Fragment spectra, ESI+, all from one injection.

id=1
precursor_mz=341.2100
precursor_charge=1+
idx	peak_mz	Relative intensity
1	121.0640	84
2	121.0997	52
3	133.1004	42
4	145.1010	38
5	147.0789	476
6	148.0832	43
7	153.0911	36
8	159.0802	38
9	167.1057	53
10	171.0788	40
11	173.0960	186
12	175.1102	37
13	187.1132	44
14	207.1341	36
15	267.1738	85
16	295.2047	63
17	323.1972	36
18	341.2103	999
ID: The ion is C22H29O3+. Class: Steroids and steroid derivatives. Estimated probability 1.00. Retention 294 s.
Assigned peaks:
341.2103 = C22H29O3+ (precursor)
323.1972 = C22H27O2+ (loss of H2O)
295.2047 = C21H27O+ (loss of CH2O2)
267.1738 = C19H23O+ (loss of C3H6O2)
175.1102 = C12H15O+
171.0788 = C12H11O+
167.1057 = C10H15O2+
159.0802 = C11H11O+
147.0789 = C10H11O+
145.1010 = C11H13+
133.1004 = C10H13+
121.0997 = C9H13+
121.0640 = C8H9O+

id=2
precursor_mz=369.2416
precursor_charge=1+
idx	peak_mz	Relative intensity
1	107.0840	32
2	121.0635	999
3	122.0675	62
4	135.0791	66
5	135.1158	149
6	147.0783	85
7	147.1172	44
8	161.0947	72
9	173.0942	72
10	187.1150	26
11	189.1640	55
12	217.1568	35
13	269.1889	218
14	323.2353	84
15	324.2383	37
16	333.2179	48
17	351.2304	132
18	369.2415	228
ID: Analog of testolactone (CC12CCC3C(CC=C4CC(=O)C=CC43C)C1CCC(=O)O2); mass difference +68.0626, +C5H8. (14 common, 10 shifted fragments) Formula C24H32O3, [M+H]+. The scaffold is a hypothesis. Retention 328 s.
Assigned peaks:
369.2415 = C24H33O3+ (precursor)
351.2304 = C24H31O2+ (loss of H2O)
333.2179 = C24H29O+ (loss of 2 H2O)
269.1889 = C19H25O+
217.1568 = C15H21O+
173.0942 = C12H13O+
161.0947 = C11H13O+
147.0783 = C10H11O+
135.0791 = C9H11O+
121.0635 = C8H9O+
107.0840 = C8H11+

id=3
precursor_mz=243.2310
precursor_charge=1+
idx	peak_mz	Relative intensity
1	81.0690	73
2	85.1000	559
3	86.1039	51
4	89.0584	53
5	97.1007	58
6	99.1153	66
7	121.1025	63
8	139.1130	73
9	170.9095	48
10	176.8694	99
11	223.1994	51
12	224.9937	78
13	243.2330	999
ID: The ion is C15H31O2+. Estimated probability 0.94. Retention 431 s.
Assigned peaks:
99.1153 = C7H15+
97.1007 = C7H13+
85.1000 = C6H13+
81.0690 = C6H9+

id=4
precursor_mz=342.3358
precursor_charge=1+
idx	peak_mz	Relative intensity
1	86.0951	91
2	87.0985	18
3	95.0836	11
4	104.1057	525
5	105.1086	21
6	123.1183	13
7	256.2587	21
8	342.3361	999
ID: C21H44NO2+; most likely C21H43NO2 as [M+H]+. No structure assigned. Estimated probability 0.93. Retention 438 s.
Assigned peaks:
342.3361 = C21H44NO2+ (precursor)
104.1057 = C5H14NO+
86.0951 = C5H12N+
Chance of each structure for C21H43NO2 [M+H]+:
N-[(2R)-1-hydroxy-3-methylbutan-2-yl]hexadecanamide, CCCCCCCCCCCCCCCC(=O)NC(CO)C(C)C (30%)
none of these (70%)

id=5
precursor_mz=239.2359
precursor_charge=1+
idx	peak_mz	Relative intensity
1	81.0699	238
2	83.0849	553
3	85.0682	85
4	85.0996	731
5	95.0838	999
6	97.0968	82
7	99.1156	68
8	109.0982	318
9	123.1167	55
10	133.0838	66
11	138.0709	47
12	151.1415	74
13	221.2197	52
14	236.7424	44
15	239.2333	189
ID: The ion is C16H31O+. Class: Fatty Acyls. Estimated probability 1.00. Retention 454 s.
Assigned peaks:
239.2333 = C16H31O+ (precursor)
123.1167 = C9H15+
99.1156 = C7H15+
95.0838 = C7H11+
85.0996 = C6H13+
83.0849 = C6H11+
81.0699 = C6H9+

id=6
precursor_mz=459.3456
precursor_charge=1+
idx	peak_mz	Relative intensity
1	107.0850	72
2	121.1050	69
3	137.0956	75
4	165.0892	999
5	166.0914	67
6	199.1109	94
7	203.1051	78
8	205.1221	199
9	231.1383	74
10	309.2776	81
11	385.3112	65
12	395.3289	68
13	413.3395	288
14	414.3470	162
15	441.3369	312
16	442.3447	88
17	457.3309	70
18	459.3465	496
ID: The ion is C29H47O4+. Class: Prenol lipids. Estimated probability 1.00. Retention 467 s.
Assigned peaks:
459.3465 = C29H47O4+ (precursor)
414.3470 = C28H46O2+•
413.3395 = C28H45O2+ (loss of CH2O2)
395.3289 = C28H43O+ (loss of CH2O2 + H2O)
309.2776 = C20H37O2+
205.1221 = C13H17O2+
203.1051 = C13H15O2+
199.1109 = C14H15O+
165.0892 = C10H13O2+
137.0956 = C9H13O+
107.0850 = C8H11+
Chance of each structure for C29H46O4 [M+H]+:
CC(=CCCC(C)CCCC(C)CCCC1(C)CCc2c(C)c(O)c(C)c(C)c2O1)C(=O)O (in silico) (14%)
Cc1c(C)c2c(c(C=O)c1O)CCC(C)(C(=O)CCC(C)CCCC(C)CCCC(C)C)O2 (10%)
none of these (76%)

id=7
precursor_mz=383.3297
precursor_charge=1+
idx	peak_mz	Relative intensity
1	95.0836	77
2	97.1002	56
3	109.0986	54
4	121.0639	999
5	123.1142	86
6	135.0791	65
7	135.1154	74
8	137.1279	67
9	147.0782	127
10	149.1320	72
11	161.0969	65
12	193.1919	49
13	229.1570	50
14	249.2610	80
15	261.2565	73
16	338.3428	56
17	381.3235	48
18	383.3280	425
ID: The ion is C27H43O+. Estimated probability 0.93. Retention 540 s.
Assigned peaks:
383.3280 = C27H43O+ (precursor)
261.2565 = C19H33+
229.1570 = C16H21O+
149.1320 = C11H17+
147.0782 = C10H11O+
135.1154 = C10H15+
135.0791 = C9H11O+
121.0639 = C8H9O+
97.1002 = C7H13+

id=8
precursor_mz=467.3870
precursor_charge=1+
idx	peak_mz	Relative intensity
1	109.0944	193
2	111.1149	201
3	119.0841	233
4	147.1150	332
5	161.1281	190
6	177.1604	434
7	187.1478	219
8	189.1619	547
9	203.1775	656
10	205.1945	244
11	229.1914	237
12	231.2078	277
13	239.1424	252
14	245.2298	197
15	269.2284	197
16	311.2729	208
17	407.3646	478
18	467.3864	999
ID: The ion is C32H51O2+. Estimated probability 0.98. Retention 541 s.
Assigned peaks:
467.3864 = C32H51O2+ (precursor)
407.3646 = C30H47+ (loss of C2H4O2)
311.2729 = C23H35+
239.1424 = C17H19O+
231.2078 = C17H27+
205.1945 = C15H25+
203.1775 = C15H23+
189.1619 = C14H21+
187.1478 = C14H19+
147.1150 = C11H15+
119.0841 = C9H11+
111.1149 = C8H15+
Chance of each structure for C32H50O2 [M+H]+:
CC(=O)OC1CCC2(C)C3=CCC4(C)C5C(C)C(C)CCC5(C)CCC4(C)C3=CCC2C1(C)C (16%)
CC(=O)OC1CCC2(C)C3=CC=C4C5C(C(C)C)CCC5(C)CCC4(C)C3(C)CCC2C1(C)C (10%)
C=C(C)C1CCC=C2CCC3(C)C(CCC4C5(C)CCC(OC(C)=O)C(C)(C)C5CCC43C)C21 (4%)
CC(=O)OC1CCC2(C)C(CCC3(C)C2CC=C2C3(C)CCC34CCC(C)(C)CC23C4)C1(C)C (4%)
none of these (66%)

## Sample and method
Sample origin: Homo sapiens
Mass spectrometer: maXis
Study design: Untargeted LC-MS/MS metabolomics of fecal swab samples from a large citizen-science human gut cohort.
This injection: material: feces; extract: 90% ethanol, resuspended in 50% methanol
Dataset: AmericanGut3K dataset
Tags: Fecal
